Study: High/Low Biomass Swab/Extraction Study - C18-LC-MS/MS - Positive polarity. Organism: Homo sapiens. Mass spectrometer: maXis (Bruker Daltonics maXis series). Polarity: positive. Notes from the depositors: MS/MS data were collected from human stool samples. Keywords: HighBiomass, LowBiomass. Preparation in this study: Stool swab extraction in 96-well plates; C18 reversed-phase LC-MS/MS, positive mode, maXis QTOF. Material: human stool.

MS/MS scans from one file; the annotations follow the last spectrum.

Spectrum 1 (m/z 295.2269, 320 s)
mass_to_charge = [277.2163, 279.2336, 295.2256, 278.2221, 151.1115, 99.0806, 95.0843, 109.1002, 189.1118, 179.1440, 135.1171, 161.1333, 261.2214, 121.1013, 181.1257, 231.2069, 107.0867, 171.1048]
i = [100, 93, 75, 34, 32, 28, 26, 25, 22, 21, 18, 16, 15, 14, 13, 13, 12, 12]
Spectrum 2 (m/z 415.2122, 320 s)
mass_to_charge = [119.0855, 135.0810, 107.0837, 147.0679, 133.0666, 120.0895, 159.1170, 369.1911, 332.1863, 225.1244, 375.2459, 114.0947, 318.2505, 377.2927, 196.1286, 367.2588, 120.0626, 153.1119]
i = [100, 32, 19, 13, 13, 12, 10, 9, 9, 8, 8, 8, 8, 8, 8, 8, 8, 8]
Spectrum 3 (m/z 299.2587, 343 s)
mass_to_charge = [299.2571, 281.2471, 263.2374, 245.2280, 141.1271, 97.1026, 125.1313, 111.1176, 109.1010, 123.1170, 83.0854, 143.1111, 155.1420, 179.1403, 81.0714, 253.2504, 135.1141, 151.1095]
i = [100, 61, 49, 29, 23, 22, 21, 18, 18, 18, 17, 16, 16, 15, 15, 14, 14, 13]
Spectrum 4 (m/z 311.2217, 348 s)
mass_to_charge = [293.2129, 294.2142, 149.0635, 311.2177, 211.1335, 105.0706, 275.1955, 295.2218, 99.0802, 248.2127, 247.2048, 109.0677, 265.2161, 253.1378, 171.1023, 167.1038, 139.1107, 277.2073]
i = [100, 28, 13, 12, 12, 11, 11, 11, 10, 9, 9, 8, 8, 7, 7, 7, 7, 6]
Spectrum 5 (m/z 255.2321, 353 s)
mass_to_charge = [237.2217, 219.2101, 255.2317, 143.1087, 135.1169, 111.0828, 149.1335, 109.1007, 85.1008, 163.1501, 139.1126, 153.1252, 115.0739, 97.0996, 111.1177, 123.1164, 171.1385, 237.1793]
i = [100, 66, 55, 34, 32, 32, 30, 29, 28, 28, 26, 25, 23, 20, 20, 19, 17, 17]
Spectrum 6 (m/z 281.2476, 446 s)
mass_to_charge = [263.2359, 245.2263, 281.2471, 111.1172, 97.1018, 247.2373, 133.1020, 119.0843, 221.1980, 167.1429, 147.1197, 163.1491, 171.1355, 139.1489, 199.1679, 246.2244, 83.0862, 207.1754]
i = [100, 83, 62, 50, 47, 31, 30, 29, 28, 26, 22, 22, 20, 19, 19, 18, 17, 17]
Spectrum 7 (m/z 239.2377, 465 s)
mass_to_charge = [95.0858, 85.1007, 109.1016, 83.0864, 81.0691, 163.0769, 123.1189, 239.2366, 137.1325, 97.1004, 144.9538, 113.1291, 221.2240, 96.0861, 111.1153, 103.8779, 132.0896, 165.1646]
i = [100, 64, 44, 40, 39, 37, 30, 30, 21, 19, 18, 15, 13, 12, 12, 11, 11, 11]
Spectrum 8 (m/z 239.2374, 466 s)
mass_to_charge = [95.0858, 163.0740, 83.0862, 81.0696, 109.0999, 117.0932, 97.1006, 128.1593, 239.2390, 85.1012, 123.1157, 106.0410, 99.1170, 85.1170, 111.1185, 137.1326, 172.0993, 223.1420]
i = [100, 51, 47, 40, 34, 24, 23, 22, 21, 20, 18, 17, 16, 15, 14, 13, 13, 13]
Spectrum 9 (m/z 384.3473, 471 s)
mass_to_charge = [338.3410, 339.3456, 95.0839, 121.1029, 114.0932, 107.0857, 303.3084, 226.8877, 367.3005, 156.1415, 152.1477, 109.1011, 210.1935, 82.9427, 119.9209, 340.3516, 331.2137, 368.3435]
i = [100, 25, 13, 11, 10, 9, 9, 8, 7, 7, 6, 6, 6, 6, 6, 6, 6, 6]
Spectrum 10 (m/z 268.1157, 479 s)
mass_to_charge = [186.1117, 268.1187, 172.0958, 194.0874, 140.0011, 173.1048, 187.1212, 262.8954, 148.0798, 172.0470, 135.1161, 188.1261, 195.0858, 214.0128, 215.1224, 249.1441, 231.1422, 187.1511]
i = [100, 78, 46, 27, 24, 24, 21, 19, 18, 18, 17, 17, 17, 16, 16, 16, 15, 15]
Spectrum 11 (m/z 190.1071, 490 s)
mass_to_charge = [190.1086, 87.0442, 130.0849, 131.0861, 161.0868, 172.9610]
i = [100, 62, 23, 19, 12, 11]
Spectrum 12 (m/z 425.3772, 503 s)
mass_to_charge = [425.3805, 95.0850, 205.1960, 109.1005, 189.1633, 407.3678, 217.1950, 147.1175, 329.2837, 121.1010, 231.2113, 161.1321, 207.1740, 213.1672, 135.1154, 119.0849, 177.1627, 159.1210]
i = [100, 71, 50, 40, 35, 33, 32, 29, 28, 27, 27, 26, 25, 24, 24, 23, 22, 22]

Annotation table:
1 (295.2269): The ion is C18H31O3+.
Peak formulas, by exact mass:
- 295.2256 = C18H31O3+ precursor
- 277.2163 = C18H29O2+ (H2O lost)
- 179.1440 = C12H19O+
- 161.1333 = C12H17+
- 151.1115 = C10H15O+
- 135.1171 = C10H15+
- 121.1013 = C9H13+
- 109.1002 = C8H13+
- 107.0867 = C8H11+
- 99.0806 = C6H11O+
- 95.0843 = C7H11+
2 (415.2122): The ion is C24H31O6+.
Peak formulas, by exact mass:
- 159.1170 = C12H15+
- 135.0810 = C9H11O+
- 119.0855 = C9H11+
3 (299.2587): The ion is C18H35O3+.
Peak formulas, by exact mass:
- 299.2571 = C18H35O3+ precursor
- 281.2471 = C18H33O2+ (H2O lost)
- 263.2374 = C18H31O+ (2 H2O lost)
- 253.2504 = C17H33O+ (CH2O2 lost)
- 245.2280 = C18H29+ (3 H2O lost)
- 155.1420 = C10H19O+
- 141.1271 = C9H17O+
- 125.1313 = C9H17+
- 123.1170 = C9H15+
- 111.1176 = C8H15+
- 109.1010 = C8H13+
- 97.1026 = C7H13+
- 83.0854 = C6H11+
- 81.0714 = C6H9+
4 (311.2217): The ion is C18H31O4+.
Peak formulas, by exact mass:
- 293.2129 = C18H29O3+ (H2O lost)
- 265.2161 = C17H29O2+ (CH2O2 lost)
- 247.2048 = C17H27O+ (CH2O2 + H2O lost)
- 211.1335 = C12H19O3+
- 171.1023 = C9H15O3+
- 139.1107 = C9H15O+
- 105.0706 = C8H9+
- 99.0802 = C6H11O+
5 (255.2321): The ion is C16H31O2+.
Peak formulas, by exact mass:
- 255.2317 = C16H31O2+ precursor
- 237.2217 = C16H29O+ (H2O lost)
- 219.2101 = C16H27+ (2 H2O lost)
- 171.1385 = C10H19O2+ (C6H12 lost)
- 139.1126 = C9H15O+
- 135.1169 = C10H15+
- 123.1164 = C9H15+
- 111.1177 = C8H15+
- 109.1007 = C8H13+
- 85.1008 = C6H13+
6 (281.2476): The ion is C18H33O2+.
Peak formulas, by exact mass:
- 281.2471 = C18H33O2+ precursor
- 263.2359 = C18H31O+ (H2O lost)
- 245.2263 = C18H29+ (2 H2O lost)
- 207.1754 = C14H23O+ (C4H10O lost)
- 199.1679 = C12H23O2+ (C6H10 lost)
- 167.1429 = C11H19O+
- 163.1491 = C12H19+
- 139.1489 = C10H19+
- 133.1020 = C10H13+
- 119.0843 = C9H11+
- 111.1172 = C8H15+
- 97.1018 = C7H13+
- 83.0862 = C6H11+
7 (239.2377): The ion is C16H31O+.
Peak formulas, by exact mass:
- 239.2366 = C16H31O+ precursor
- 165.1646 = C12H21+ (C4H10O lost)
- 137.1325 = C10H17+
- 109.1016 = C8H13+
- 97.1004 = C7H13+
- 95.0858 = C7H11+
- 85.1007 = C6H13+
- 83.0864 = C6H11+
- 81.0691 = C6H9+
8 (239.2374): The ion is C16H31O+.
Peak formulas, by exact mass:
- 239.2390 = C16H31O+ precursor
- 137.1326 = C10H17+
- 123.1157 = C9H15+
- 109.0999 = C8H13+
- 99.1170 = C7H15+
- 97.1006 = C7H13+
- 95.0858 = C7H11+
- 85.1012 = C6H13+
- 83.0862 = C6H11+
- 81.0696 = C6H9+
9 (384.3473): The ion is C23H46NO3+.
Peak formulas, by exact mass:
- 338.3410 = C22H44NO+ (CH2O2 lost)
- 109.1011 = C8H13+
- 107.0857 = C8H11+
10 (268.1157): Unassigned.
11 (190.1071): The ion is C8H16NO4+.
Peak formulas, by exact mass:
- 190.1086 = C8H16NO4+ precursor
- 130.0849 = C6H12NO2+ (C2H4O2 lost)
- 87.0442 = C4H7O2+
12 (425.3772): The ion is C30H49O+.
Ranked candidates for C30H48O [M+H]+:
- Urs-12-en-3-one, CC1CCC2(C)CCC3(C)C(=CCC4C5(C)CCC(=O)C(C)(C)C5CCC43C)C2C1C 0.06
- Olean-12-en-3-one, CC1(C)CCC2(C)CCC3(C)C(=CCC4C5(C)CCC(=O)C(C)(C)C5CCC43C)C2C1 0.04
- not listed 0.90
Peak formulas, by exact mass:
- 425.3805 = C30H49O+ precursor
- 407.3678 = C30H47+ (H2O lost)
- 329.2837 = C23H37O+ (C7H12 lost)
- 231.2113 = C17H27+
- 217.1950 = C16H25+
- 207.1740 = C14H23O+
- 205.1960 = C15H25+
- 189.1633 = C14H21+
- 177.1627 = C13H21+
- 161.1321 = C12H17+
- 147.1175 = C11H15+
- 135.1154 = C10H15+
- 121.1010 = C9H13+
- 119.0849 = C9H11+
- 109.1005 = C8H13+
- 95.0850 = C7H11+
